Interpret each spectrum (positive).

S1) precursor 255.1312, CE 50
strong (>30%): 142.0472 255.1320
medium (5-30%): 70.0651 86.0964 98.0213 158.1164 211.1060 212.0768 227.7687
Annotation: Peaks explained: 211.1060 C8H16N2NaO3+, 158.1164 C8H16NO2+, 142.0472 C4H9NNaO3+, 98.0213 C2H5NNaO2+, 86.0964 C5H12N+, 70.0651 C4H8N+. Likely formula C10H20N2O4 ([M+Na]+, ion C10H20N2NaO4+). Likely class: Carboxylic acids and derivatives. Confidence 0.98. RT = 6.5 min.
Ranked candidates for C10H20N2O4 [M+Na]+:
  Thr-Ile, CCC(C)C(NC(=O)C(N)C(C)O)C(=O)O (0.15)
  Threonylleucine, CC(C)CC(NC(=O)C(N)C(C)O)C(=O)O (0.07)
  something else (0.78)

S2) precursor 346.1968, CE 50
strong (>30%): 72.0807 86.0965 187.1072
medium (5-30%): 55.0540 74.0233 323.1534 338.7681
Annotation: Main product ions: 187.1072 C8H15N2O3+, 72.0807 C4H10N+. Likely formula C15H27N3O6 ([M+H]+, ion C15H28N3O6+). Likely class: Polypeptides. Confidence 0.99. RT = 6.5 min

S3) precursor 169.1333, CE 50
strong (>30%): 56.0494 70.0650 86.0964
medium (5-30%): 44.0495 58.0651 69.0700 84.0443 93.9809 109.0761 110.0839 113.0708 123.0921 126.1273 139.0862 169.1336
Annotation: Peaks explained: 86.0964 C5H12N+, 70.0650 C4H8N+, 58.0651 C3H8N+, 56.0494 C3H6N+. Ion formula C9H17N2O+; adduct and structure open. Confidence 0.99. RT = 6.5 min

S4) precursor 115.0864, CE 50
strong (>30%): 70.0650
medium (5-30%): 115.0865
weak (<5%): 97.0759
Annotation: Fragments: 97.0759 C5H9N2+, 70.0650 C4H8N+. Ion formula C5H11N2O+; adduct and structure open. Likely class: Carboxylic acids and derivatives. Possibly formed in the source. Confidence 1.00. RT = 6.5 min

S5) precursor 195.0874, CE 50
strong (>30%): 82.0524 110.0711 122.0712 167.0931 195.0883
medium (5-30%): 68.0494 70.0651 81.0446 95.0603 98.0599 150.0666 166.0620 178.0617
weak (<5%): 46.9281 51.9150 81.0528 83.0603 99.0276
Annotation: Ion formula C8H11N4O2+; adduct and structure open. Likely class: Carboxylic acids and derivatives. Possibly formed in the source. Confidence 1.00. RT = 6.5 min

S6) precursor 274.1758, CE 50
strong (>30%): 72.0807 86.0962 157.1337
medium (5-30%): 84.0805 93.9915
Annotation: Peaks explained: 157.1337 C8H17N2O+, 86.0962 C5H12N+, 84.0805 C5H10N+, 72.0807 C4H10N+. Likely formula C12H23N3O4 ([M+H]+, ion C12H24N3O4+). Confidence 0.99. RT = 6.5 min.
Ranked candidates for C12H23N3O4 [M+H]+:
  Leu-Ala-Ala, CC(C)CC(N)C(=O)NC(C)C(=O)NC(C)C(=O)O (0.09)
  Ala-Ile-Ala, CCC(C)C(NC(=O)C(C)N)C(=O)NC(C)C(=O)O (0.03)
  something else (0.88)

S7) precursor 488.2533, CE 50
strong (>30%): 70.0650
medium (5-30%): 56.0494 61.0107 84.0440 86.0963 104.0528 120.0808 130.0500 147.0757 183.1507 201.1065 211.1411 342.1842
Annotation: Peaks explained: 147.0757 C5H11N2O3+, 130.0500 C5H8NO3+, 104.0528 C4H10NS+, 86.0963 C5H12N+, 70.0650 C4H8N+, 56.0494 C3H6N+. Likely formula C21H37N5O6S ([M+H]+, ion C21H38N5O6S+). Likely class: Polypeptides. Confidence 0.98. RT = 6.5 min.
Ranked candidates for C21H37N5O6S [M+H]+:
  CCC(C)C(NC(=O)C1CCCN1C(=O)C(N)CCSC)C(=O)NC(CCC(N)=O)C(=O)O (in silico) (0.06)
  CSCCC(N)C(=O)N1CCCC1C(=O)NC(CC(C)C)C(=O)NC(CCC(N)=O)C(=O)O (in silico) (0.04)
  something else (0.90)

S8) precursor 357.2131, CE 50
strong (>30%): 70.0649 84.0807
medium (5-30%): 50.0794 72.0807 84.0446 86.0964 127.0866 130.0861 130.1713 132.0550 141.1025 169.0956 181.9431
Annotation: Fragment formulas: 84.0807 C5H10N+, 70.0649 C4H8N+. Likely formula C16H28N4O5 ([M+H]+, ion C16H29N4O5+). Confidence 0.93. RT = 6.5 min.
Ranked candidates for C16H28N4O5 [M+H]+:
  PyroGlu-Val-Lys, CC(C)C(NC(=O)C1CCC(=O)N1)C(=O)NC(CCCCN)C(=O)O (0.18)
  something else (0.82)

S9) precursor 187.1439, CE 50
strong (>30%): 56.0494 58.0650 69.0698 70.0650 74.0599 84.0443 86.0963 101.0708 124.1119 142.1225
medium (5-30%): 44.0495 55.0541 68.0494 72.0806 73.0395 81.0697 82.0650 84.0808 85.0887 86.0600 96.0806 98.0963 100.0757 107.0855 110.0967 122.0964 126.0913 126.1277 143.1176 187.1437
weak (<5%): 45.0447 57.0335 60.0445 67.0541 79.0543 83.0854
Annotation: Fragment formulas: 74.0599 C3H8NO+, 70.0650 C4H8N+, 69.0698 C5H9+, 56.0494 C3H6N+. Ion formula C9H19N2O2+; adduct and structure open. Possibly formed in the source. Confidence 0.99. RT = 6.5 min

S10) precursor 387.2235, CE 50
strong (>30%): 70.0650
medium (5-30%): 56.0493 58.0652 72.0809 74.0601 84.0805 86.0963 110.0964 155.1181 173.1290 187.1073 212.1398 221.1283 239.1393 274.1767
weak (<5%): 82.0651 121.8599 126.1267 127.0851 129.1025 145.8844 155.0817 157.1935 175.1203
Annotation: Main product ions: 187.1073 C8H15N2O3+, 173.1290 C8H17N2O2+, 110.0964 C7H12N+, 86.0963 C5H12N+, 84.0805 C5H10N+, 70.0650 C4H8N+. Likely formula C17H30N4O6 ([M+H]+, ion C17H31N4O6+). Confidence 0.97. RT = 6.5 min.
Ranked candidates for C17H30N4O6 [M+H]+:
  CC(NC(=O)C1CCCN1C(=O)C(NC(=O)C(N)C(C)O)C(C)C)C(=O)O (in silico) (0.17)
  something else (0.83)

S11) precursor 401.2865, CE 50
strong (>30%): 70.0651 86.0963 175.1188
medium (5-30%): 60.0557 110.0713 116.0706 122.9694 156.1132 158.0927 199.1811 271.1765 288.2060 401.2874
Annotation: Main product ions: 175.1188 C6H15N4O2+, 116.0706 C5H10NO2+, 86.0963 C5H12N+, 70.0651 C4H8N+. [M+H]+ of C18H36N6O4: isoleucylleucylarginine, CCC(C)C(N)C(=O)NC(CC(C)C)C(=O)NC(CCCN=C(N)N)C(=O)O, or an isomer much like it. Likely class: Polypeptides. Confidence 0.97. RT = 6.5 min.
Ranked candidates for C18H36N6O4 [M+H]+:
  leucylleucylarginine, CC(C)CC(N)C(=O)NC(CC(C)C)C(=O)NC(CCCN=C(N)N)C(=O)O (0.30)
  isoleucylleucylarginine, CCC(C)C(N)C(=O)NC(CC(C)C)C(=O)NC(CCCN=C(N)N)C(=O)O (0.04)
  leucylisoleucylarginine, CCC(C)C(NC(=O)C(N)CC(C)C)C(=O)NC(CCCN=C(N)N)C(=O)O (0.03)
  something else (0.63)

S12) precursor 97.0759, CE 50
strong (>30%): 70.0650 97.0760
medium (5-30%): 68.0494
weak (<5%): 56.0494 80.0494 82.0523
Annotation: Fragments: 80.0494 C5H6N+, 70.0650 C4H8N+, 68.0494 C4H6N+. Ion formula C5H9N2+; adduct and structure open. Confidence 1.00. RT = 6.5 min.
Ranked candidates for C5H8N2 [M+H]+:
  5-ethyl-1H-imidazole, CCc1cnc[nH]1 (0.07)
  4,5-dimethyl-1H-imidazole, Cc1nc[nH]c1C (0.04)
  something else (0.89)

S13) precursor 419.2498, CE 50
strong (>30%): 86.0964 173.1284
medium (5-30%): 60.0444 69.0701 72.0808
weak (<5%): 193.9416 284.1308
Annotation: Peaks explained: 173.1284 C8H17N2O2+, 86.0964 C5H12N+, 60.0444 C2H6NO+. Likely formula C18H34N4O7 ([M+H]+, ion C18H35N4O7+). Likely class: Polypeptides. Confidence 0.95. RT = 6.5 min

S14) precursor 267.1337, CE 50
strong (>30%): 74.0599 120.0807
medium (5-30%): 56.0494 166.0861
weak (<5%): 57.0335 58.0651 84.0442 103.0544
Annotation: Assigned ions: 166.0861 C9H12NO2+, 120.0807 C8H10N+, 74.0599 C3H8NO+, 58.0651 C3H8N+, 57.0335 C3H5O+, 56.0494 C3H6N+. Neutral formula C13H18N2O4 ([M+H]+); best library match H-Thr-Phe-OH, SMILES CC(O)C(N)C(=O)NC(Cc1ccccc1)C(=O)O. Regioisomers cannot be ruled out by MS2. Belongs to Organic acids and derivatives / Carboxylic acids and derivatives. RT = 6.5 min

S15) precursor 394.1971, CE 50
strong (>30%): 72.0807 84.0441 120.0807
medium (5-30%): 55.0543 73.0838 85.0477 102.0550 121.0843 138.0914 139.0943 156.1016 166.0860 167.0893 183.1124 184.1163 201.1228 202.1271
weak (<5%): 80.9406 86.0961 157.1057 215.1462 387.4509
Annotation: Level 3: C19H27N3O6 | [M+H]+ | Glu-Val-Phe or isomer | CC(C)C(NC(=O)C(N)CCC(=O)O)C(=O)NC(Cc1ccccc1)C(=O)O. Belongs to Organic Polymers > Polypeptides. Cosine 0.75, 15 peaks. RT = 6.5 min

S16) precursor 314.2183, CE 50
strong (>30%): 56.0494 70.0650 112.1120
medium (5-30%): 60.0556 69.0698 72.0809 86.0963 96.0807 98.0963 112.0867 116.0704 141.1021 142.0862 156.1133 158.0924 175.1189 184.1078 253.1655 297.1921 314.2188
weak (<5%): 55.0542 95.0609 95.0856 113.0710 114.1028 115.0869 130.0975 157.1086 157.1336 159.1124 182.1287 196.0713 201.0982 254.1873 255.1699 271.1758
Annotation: Main product ions: 112.1120 C7H14N+, 86.0963 C5H12N+, 70.0650 C4H8N+, 56.0494 C3H6N+. Likely formula C14H27N5O3 ([M+H]+, ion C14H28N5O3+). Likely class: Carboxylic acids and derivatives. Confidence 0.82. RT = 6.6 min

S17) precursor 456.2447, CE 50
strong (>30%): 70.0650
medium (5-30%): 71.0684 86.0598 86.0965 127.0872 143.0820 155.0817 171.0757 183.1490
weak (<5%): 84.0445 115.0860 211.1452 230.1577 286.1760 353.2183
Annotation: Fragments: 86.0598 C4H8NO+, 70.0650 C4H8N+. Ion formula C20H34N5O7+; adduct and structure open. Likely class: Polypeptides. Confidence 1.00. RT = 6.6 min

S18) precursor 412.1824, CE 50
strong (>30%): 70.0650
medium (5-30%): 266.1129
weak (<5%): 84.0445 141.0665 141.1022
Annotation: Fragments: 266.1129 C12H16N3O4+, 84.0445 C4H6NO+, 70.0650 C4H8N+. Likely formula C17H25N5O7 ([M+H]+, ion C17H26N5O7+). Likely class: Polypeptides. Confidence 0.97. RT = 6.6 min.
Ranked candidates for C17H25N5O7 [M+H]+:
  CC(NC(=O)C1CCCN1C(=O)CNC(=O)C1CCC(=O)N1)C(=O)NCC(=O)O (in silico) (0.22)
  something else (0.78)

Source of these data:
Sample origin: Escherichia coli
Mass spectrometer: Thermo Orbitrap Exploris 240
Sample: strain: clinical isolate; dose: 4x MIC; material: culture supernatant; time: 2 h; treatment: 4MIC CZA - 0MIC TGC; sample source: E coli bacteria medium supernatant
Dataset: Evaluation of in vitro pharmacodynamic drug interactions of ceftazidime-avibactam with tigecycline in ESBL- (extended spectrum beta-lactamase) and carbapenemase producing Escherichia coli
